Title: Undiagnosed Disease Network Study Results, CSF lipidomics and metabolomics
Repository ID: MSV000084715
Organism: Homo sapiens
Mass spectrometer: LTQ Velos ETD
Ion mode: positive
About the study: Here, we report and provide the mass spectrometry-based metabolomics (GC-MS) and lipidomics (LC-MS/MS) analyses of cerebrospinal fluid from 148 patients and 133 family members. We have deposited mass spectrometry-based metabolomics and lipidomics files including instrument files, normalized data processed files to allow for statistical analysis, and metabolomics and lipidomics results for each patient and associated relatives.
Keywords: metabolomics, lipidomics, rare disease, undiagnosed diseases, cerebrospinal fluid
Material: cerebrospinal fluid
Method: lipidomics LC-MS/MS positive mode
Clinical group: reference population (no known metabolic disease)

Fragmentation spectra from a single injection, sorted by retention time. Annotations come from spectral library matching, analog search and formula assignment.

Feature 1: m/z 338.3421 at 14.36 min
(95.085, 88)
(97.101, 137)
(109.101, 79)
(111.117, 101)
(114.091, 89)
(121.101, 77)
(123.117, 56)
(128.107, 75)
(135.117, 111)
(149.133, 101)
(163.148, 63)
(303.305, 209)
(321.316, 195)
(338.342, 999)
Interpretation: Ion C22H44NO+, likely [M+H]+ of C22H43NO; structure open. Likely class: Fatty Acyls.
Peak assignments: 338.342 = precursor; 321.316 = C22H41O+; 303.305 = C22H39+; 163.148 = C12H19+; 149.133 = C11H17+; 135.117 = C10H15+; 128.107 = C7H14NO+; 123.117 = C9H15+; 121.101 = C9H13+; 114.091 = C6H12NO+; 111.117 = C8H15+; 109.101 = C8H13+; 97.101 = C7H13+; 95.085 = C7H11+

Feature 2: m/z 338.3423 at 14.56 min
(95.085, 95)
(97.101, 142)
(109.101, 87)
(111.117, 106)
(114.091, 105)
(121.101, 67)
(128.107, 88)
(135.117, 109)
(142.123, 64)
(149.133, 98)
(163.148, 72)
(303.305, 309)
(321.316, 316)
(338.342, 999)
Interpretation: [M+H]+ of FA 22:1 amide, C22H43NO; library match, given at the level the spectrum supports. Class: fatty acid amide.
Peak assignments: 338.342 = precursor; 321.316 = C22H41O+; 303.305 = C22H39+; 163.148 = C12H19+; 149.133 = C11H17+; 142.123 = C8H16NO+; 135.117 = C10H15+; 128.107 = C7H14NO+; 121.101 = C9H13+; 114.091 = C6H12NO+; 111.117 = C8H15+; 109.101 = C8H13+; 97.101 = C7H13+

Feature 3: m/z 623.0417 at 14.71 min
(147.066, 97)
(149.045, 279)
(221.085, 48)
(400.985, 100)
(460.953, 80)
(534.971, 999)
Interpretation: Best formula C17H12F2N8O16 as [M+H]+; not identified further.
Peak assignments: 460.953 = C9H3F2N4O16+

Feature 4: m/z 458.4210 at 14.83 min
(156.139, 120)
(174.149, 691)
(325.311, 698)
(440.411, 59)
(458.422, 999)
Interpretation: Ion formula C27H56NO4+; adduct and structure open.
Peak assignments: 458.422 = precursor; 440.411 = C27H54NO3+; 325.311 = C21H41O2+; 174.149 = C9H20NO2+; 156.139 = C9H18NO+

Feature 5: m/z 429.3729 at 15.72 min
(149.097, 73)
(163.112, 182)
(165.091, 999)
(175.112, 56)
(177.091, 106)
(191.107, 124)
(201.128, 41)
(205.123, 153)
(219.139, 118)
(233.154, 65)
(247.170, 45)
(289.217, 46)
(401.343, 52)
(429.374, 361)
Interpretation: Ion formula C29H49O2+; adduct and structure open. Likely class: Prenol lipids.
Peak assignments: 429.374 = precursor; 401.343 = C27H45O2+; 289.217 = C19H29O2+; 247.170 = C16H23O2+; 233.154 = C15H21O2+; 219.139 = C14H19O2+; 205.123 = C13H17O2+; 201.128 = C14H17O+; 191.107 = C12H15O2+; 177.091 = C11H13O2+; 175.112 = C12H15O+; 165.091 = C10H13O2+; 163.112 = C11H15O+; 149.097 = C10H13O+

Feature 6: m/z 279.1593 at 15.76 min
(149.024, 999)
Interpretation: Ion C16H23O4+, likely [M+H]+ of C16H22O4; structure open. Likely class: Benzene and substituted derivatives.
Peak assignments: 149.024 = C8H5O3+
Structure candidates for C16H22O4 [M+H]+, most likely first: Dibutyl phthalate, CCCCOC(=O)c1ccccc1C(=O)OCCCC, p=0.30; Octyl hydrogen phthalate, CCCCCCCCOC(=O)c1ccccc1C(=O)O, p=0.06; Diisobutyl phthalate, CC(C)COC(=O)c1ccccc1C(=O)OCC(C)C, p=0.06; other, p=0.58

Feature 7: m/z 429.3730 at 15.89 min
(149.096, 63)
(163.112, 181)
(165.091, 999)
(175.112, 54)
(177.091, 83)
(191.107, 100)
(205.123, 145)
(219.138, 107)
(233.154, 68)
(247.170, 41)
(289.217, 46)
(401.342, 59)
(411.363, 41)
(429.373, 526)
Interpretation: Ion formula C29H49O2+; adduct and structure open. Likely class: Prenol lipids.
Peak assignments: 429.373 = precursor; 411.363 = C29H47O+; 401.342 = C27H45O2+; 289.217 = C19H29O2+; 247.170 = C16H23O2+; 233.154 = C15H21O2+; 219.138 = C14H19O2+; 205.123 = C13H17O2+; 191.107 = C12H15O2+; 177.091 = C11H13O2+; 175.112 = C12H15O+; 165.091 = C10H13O2+; 163.112 = C11H15O+; 149.096 = C10H13O+

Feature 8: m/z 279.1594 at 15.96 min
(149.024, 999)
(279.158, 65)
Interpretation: Ion C16H23O4+, likely [M+H]+ of C16H22O4; structure open.
Peak assignments: 279.158 = precursor; 149.024 = C8H5O3+
Structure candidates for C16H22O4 [M+H]+, most likely first: Dibutyl phthalate, CCCCOC(=O)c1ccccc1C(=O)OCCCC, p=0.34; Diisobutyl phthalate, CC(C)COC(=O)c1ccccc1C(=O)OCC(C)C, p=0.07; Octyl hydrogen phthalate, CCCCCCCCOC(=O)c1ccccc1C(=O)O, p=0.07; other, p=0.52

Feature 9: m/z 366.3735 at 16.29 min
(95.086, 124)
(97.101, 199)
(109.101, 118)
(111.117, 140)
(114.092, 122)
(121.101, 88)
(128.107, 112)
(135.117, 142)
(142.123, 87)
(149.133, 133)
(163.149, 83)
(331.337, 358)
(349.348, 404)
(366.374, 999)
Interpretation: Ion C24H48NO+, likely [M+H]+ of C24H47NO; structure open. Likely class: Fatty Acyls.
Peak assignments: 366.374 = precursor; 349.348 = C24H45O+; 331.337 = C24H43+; 163.149 = C12H19+; 149.133 = C11H17+; 142.123 = C8H16NO+; 135.117 = C10H15+; 128.107 = C7H14NO+; 121.101 = C9H13+; 114.092 = C6H12NO+; 111.117 = C8H15+; 109.101 = C8H13+; 97.101 = C7H13+; 95.086 = C7H11+

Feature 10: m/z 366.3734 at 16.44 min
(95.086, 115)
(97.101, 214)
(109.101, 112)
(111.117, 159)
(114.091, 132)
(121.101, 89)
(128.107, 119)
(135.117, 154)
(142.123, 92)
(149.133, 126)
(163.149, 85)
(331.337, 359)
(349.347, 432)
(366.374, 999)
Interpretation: Ion C24H48NO+, likely [M+H]+ of C24H47NO; structure open. Likely class: Fatty Acyls.
Peak assignments: 366.374 = precursor; 349.347 = C24H45O+; 331.337 = C24H43+; 163.149 = C12H19+; 149.133 = C11H17+; 142.123 = C8H16NO+; 135.117 = C10H15+; 128.107 = C7H14NO+; 121.101 = C9H13+; 114.091 = C6H12NO+; 111.117 = C8H15+; 109.101 = C8H13+; 97.101 = C7H13+; 95.086 = C7H11+

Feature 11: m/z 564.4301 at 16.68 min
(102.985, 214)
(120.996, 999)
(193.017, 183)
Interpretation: Ion formula C30H62NO6S+; adduct and structure open.
Peak assignments: 193.017 = C6H9O5S+; 120.996 = C3H5O3S+; 102.985 = C3H3O2S+

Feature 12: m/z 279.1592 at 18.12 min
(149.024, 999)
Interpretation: Ion C16H23O4+, likely [M+H]+ of C16H22O4; structure open.
Peak assignments: 149.024 = C8H5O3+
Structure candidates for C16H22O4 [M+H]+, most likely first: Dibutyl phthalate, CCCCOC(=O)c1ccccc1C(=O)OCCCC, p=0.33; Octyl hydrogen phthalate, CCCCCCCCOC(=O)c1ccccc1C(=O)O, p=0.06; Diisobutyl phthalate, CC(C)COC(=O)c1ccccc1C(=O)OCC(C)C, p=0.06; other, p=0.55

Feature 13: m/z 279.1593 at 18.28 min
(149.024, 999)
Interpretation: Ion C16H23O4+, likely [M+H]+ of C16H22O4; structure open. Likely class: Benzene and substituted derivatives.
Peak assignments: 149.024 = C8H5O3+
Structure candidates for C16H22O4 [M+H]+, most likely first: Dibutyl phthalate, CCCCOC(=O)c1ccccc1C(=O)OCCCC, p=0.30; Octyl hydrogen phthalate, CCCCCCCCOC(=O)c1ccccc1C(=O)O, p=0.04; Diisobutyl phthalate, CC(C)COC(=O)c1ccccc1C(=O)OCC(C)C, p=0.04; other, p=0.62

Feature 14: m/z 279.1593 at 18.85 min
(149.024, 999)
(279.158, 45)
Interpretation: Ion C16H23O4+, likely [M+H]+ of C16H22O4; structure open.
Peak assignments: 279.158 = precursor; 149.024 = C8H5O3+
Structure candidates for C16H22O4 [M+H]+, most likely first: Dibutyl phthalate, CCCCOC(=O)c1ccccc1C(=O)OCCCC, p=0.21; Diisobutyl phthalate, CC(C)COC(=O)c1ccccc1C(=O)OCC(C)C, p=0.07; Octyl hydrogen phthalate, CCCCCCCCOC(=O)c1ccccc1C(=O)O, p=0.07; other, p=0.65

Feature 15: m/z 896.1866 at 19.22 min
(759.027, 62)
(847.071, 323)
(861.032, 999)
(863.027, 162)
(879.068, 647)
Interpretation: Unassigned.

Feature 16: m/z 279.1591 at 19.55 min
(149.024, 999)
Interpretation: Ion C16H23O4+, likely [M+H]+ of C16H22O4; structure open.
Peak assignments: 149.024 = C8H5O3+
Structure candidates for C16H22O4 [M+H]+, most likely first: Dibutyl phthalate, CCCCOC(=O)c1ccccc1C(=O)OCCCC, p=0.30; Octyl hydrogen phthalate, CCCCCCCCOC(=O)c1ccccc1C(=O)O, p=0.06; Diisobutyl phthalate, CC(C)COC(=O)c1ccccc1C(=O)OCC(C)C, p=0.06; other, p=0.58

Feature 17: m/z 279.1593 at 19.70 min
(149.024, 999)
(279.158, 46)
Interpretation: Ion C16H23O4+, likely [M+H]+ of C16H22O4; structure open. Likely class: Benzene and substituted derivatives.
Peak assignments: 279.158 = precursor; 149.024 = C8H5O3+
Structure candidates for C16H22O4 [M+H]+, most likely first: Dibutyl phthalate, CCCCOC(=O)c1ccccc1C(=O)OCCCC, p=0.30; Octyl hydrogen phthalate, CCCCCCCCOC(=O)c1ccccc1C(=O)O, p=0.07; Diisobutyl phthalate, CC(C)COC(=O)c1ccccc1C(=O)OCC(C)C, p=0.06; other, p=0.57

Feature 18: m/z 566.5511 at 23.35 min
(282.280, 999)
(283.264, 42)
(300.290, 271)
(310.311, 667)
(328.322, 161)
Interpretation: Ion C36H72NO3+, likely [M+H]+ of C36H71NO3; structure open. Likely class: Fatty Acyls.
Peak assignments: 328.322 = C20H42NO2+; 310.311 = C20H40NO+; 300.290 = C18H38NO2+; 283.264 = C18H35O2+; 282.280 = C18H36NO+
Structure candidates for C36H71NO3 [M+H]+, most likely first: N-hexadecanoyl-N-(2-hydroxyethyl)octadecanamide, CCCCCCCCCCCCCCCCCC(=O)N(CCO)C(=O)CCCCCCCCCCCCCCC, p=0.06; CCCCCCCCCCCCCCCCCC(=O)NCCOC(=O)CCCCCCCCCCCCCCC (in silico), p=0.03; CCCCCCCCCCCCCCCCCC(=O)OCCNC(=O)CCCCCCCCCCCCCCC (in silico), p=0.03; other, p=0.88

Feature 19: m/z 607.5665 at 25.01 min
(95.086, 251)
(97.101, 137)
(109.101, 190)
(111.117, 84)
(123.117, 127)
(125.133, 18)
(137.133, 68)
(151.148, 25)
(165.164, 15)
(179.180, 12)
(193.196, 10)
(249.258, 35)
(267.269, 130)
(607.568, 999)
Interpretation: Ion formula C39H75O4+; adduct and structure open. Likely class: Glycerolipids.
Peak assignments: 607.568 = precursor; 267.269 = C18H35O+; 249.258 = C18H33+; 193.196 = C14H25+; 179.180 = C13H23+; 165.164 = C12H21+; 151.148 = C11H19+; 137.133 = C10H17+; 125.133 = C9H17+; 123.117 = C9H15+; 111.117 = C8H15+; 109.101 = C8H13+; 97.101 = C7H13+; 95.086 = C7H11+

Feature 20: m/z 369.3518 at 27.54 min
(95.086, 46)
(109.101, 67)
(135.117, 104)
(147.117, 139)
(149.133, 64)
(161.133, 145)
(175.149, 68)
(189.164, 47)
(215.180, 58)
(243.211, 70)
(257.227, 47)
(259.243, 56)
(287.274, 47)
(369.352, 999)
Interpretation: Ion formula C27H45+; adduct and structure open. Likely class: Steroids and steroid derivatives.
Peak assignments: 369.352 = precursor; 287.274 = C21H35+; 259.243 = C19H31+; 257.227 = C19H29+; 243.211 = C18H27+; 215.180 = C16H23+; 189.164 = C14H21+; 175.149 = C13H19+; 161.133 = C12H17+; 149.133 = C11H17+; 147.117 = C11H15+; 135.117 = C10H15+; 109.101 = C8H13+; 95.086 = C7H11+

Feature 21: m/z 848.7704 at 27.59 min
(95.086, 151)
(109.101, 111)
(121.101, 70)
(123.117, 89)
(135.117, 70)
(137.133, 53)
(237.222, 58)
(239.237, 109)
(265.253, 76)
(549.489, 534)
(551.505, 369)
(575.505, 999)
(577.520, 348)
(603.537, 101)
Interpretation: triacylglycerol; TG 50:2; C53H98O6; [M+NH4]+.
Peak assignments: 603.537 = C39H71O4+; 577.520 = C37H69O4+; 575.505 = C37H67O4+; 551.505 = C35H67O4+; 549.489 = C35H65O4+; 265.253 = C18H33O+; 239.237 = C16H31O+; 237.222 = C16H29O+; 137.133 = C10H17+; 135.117 = C10H15+; 123.117 = C9H15+; 121.101 = C9H13+; 109.101 = C8H13+; 95.086 = C7H11+

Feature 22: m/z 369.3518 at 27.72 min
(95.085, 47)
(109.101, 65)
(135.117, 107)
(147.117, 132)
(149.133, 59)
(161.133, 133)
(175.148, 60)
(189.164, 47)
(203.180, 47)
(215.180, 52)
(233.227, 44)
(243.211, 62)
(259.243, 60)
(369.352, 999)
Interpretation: Ion formula C27H45+; adduct and structure open. Likely class: Steroids and steroid derivatives.
Peak assignments: 369.352 = precursor; 259.243 = C19H31+; 243.211 = C18H27+; 233.227 = C17H29+; 215.180 = C16H23+; 203.180 = C15H23+; 189.164 = C14H21+; 175.148 = C13H19+; 161.133 = C12H17+; 149.133 = C11H17+; 147.117 = C11H15+; 135.117 = C10H15+; 109.101 = C8H13+; 95.085 = C7H11+

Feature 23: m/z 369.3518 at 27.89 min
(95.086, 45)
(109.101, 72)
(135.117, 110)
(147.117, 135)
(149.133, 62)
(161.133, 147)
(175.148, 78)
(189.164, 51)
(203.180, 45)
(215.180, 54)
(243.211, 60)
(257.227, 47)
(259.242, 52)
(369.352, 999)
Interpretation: Ion formula C27H45+; adduct and structure open. Likely class: Steroids and steroid derivatives.
Peak assignments: 369.352 = precursor; 259.242 = C19H31+; 257.227 = C19H29+; 243.211 = C18H27+; 215.180 = C16H23+; 203.180 = C15H23+; 189.164 = C14H21+; 175.148 = C13H19+; 161.133 = C12H17+; 149.133 = C11H17+; 147.117 = C11H15+; 135.117 = C10H15+; 109.101 = C8H13+; 95.086 = C7H11+

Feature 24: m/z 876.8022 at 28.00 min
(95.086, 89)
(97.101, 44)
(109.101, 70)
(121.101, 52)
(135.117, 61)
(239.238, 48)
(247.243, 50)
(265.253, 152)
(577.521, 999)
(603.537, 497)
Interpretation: Lipid: TG 52:2 (C55H102O6, [M+NH4]+).
Peak assignments: 603.537 = C39H71O4+; 577.521 = C37H69O4+; 265.253 = C18H33O+; 247.243 = C18H31+; 239.238 = C16H31O+; 135.117 = C10H15+; 121.101 = C9H13+; 109.101 = C8H13+; 97.101 = C7H13+; 95.086 = C7H11+

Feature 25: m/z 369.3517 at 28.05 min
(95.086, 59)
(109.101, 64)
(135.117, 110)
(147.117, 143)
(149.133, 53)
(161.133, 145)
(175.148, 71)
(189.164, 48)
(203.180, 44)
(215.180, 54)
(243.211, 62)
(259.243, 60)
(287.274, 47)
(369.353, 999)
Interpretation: Ion formula C27H45+; adduct and structure open. Likely class: Steroids and steroid derivatives.
Peak assignments: 369.353 = precursor; 287.274 = C21H35+; 259.243 = C19H31+; 243.211 = C18H27+; 215.180 = C16H23+; 203.180 = C15H23+; 189.164 = C14H21+; 175.148 = C13H19+; 161.133 = C12H17+; 149.133 = C11H17+; 147.117 = C11H15+; 135.117 = C10H15+; 109.101 = C8H13+; 95.086 = C7H11+

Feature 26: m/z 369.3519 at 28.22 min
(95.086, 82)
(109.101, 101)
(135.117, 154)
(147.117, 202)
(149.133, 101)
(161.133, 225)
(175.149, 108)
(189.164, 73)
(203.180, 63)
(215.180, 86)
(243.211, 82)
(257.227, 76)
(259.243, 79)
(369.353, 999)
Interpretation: Ion formula C27H45+; adduct and structure open. Likely class: Steroids and steroid derivatives.
Peak assignments: 369.353 = precursor; 259.243 = C19H31+; 257.227 = C19H29+; 243.211 = C18H27+; 215.180 = C16H23+; 203.180 = C15H23+; 189.164 = C14H21+; 175.149 = C13H19+; 161.133 = C12H17+; 149.133 = C11H17+; 147.117 = C11H15+; 135.117 = C10H15+; 109.101 = C8H13+; 95.086 = C7H11+

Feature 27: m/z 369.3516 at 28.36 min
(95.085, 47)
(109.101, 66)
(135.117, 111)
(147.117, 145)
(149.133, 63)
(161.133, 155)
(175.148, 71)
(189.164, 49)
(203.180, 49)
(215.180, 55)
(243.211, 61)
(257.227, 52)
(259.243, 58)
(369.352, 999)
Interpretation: Ion formula C27H45+; adduct and structure open.
Peak assignments: 369.352 = precursor; 259.243 = C19H31+; 257.227 = C19H29+; 243.211 = C18H27+; 215.180 = C16H23+; 203.180 = C15H23+; 189.164 = C14H21+; 175.148 = C13H19+; 161.133 = C12H17+; 149.133 = C11H17+; 147.117 = C11H15+; 135.117 = C10H15+; 109.101 = C8H13+; 95.085 = C7H11+

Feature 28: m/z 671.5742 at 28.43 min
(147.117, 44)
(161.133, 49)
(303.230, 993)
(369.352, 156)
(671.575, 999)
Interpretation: Tentative: CE 18:2 (C45H76O2, [M+Na]+). Double-bond position and branching are not determined.
Peak assignments: 671.575 = precursor; 369.352 = C27H45+; 303.230 = C18H32NaO2+; 161.133 = C12H17+

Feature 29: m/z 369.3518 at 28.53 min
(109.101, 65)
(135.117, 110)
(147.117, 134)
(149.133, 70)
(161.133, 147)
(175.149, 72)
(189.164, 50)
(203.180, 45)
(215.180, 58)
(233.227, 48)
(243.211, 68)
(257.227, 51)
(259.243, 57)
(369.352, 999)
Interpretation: Ion formula C27H45+; adduct and structure open. Likely class: Steroids and steroid derivatives.
Peak assignments: 369.352 = precursor; 259.243 = C19H31+; 257.227 = C19H29+; 243.211 = C18H27+; 233.227 = C17H29+; 215.180 = C16H23+; 203.180 = C15H23+; 189.164 = C14H21+; 175.149 = C13H19+; 161.133 = C12H17+; 149.133 = C11H17+; 147.117 = C11H15+; 135.117 = C10H15+; 109.101 = C8H13+

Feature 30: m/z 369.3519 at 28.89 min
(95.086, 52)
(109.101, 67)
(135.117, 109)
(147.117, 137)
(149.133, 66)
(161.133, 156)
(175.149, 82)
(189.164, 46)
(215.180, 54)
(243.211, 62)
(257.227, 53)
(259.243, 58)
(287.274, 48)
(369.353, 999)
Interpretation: Ion formula C27H45+; adduct and structure open.
Peak assignments: 369.353 = precursor; 287.274 = C21H35+; 259.243 = C19H31+; 257.227 = C19H29+; 243.211 = C18H27+; 215.180 = C16H23+; 189.164 = C14H21+; 175.149 = C13H19+; 161.133 = C12H17+; 149.133 = C11H17+; 147.117 = C11H15+; 135.117 = C10H15+; 109.101 = C8H13+; 95.086 = C7H11+

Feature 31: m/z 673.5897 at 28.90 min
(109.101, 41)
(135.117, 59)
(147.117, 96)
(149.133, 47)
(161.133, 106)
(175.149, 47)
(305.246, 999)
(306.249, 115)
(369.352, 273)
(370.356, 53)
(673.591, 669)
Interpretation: Ion C45H78NaO2+, likely [M+Na]+ of C45H78O2; structure open.
Peak assignments: 673.591 = precursor; 369.352 = C27H45+; 305.246 = C18H34NaO2+; 175.149 = C13H19+; 161.133 = C12H17+; 149.133 = C11H17+; 147.117 = C11H15+; 135.117 = C10H15+; 109.101 = C8H13+

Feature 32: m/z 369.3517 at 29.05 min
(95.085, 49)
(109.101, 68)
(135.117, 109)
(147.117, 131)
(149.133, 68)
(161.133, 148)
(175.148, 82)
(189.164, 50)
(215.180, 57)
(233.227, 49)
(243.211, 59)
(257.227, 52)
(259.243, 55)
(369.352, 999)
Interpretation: Ion formula C27H45+; adduct and structure open. Likely class: Steroids and steroid derivatives.
Peak assignments: 369.352 = precursor; 259.243 = C19H31+; 257.227 = C19H29+; 243.211 = C18H27+; 233.227 = C17H29+; 215.180 = C16H23+; 189.164 = C14H21+; 175.148 = C13H19+; 161.133 = C12H17+; 149.133 = C11H17+; 147.117 = C11H15+; 135.117 = C10H15+; 109.101 = C8H13+; 95.085 = C7H11+
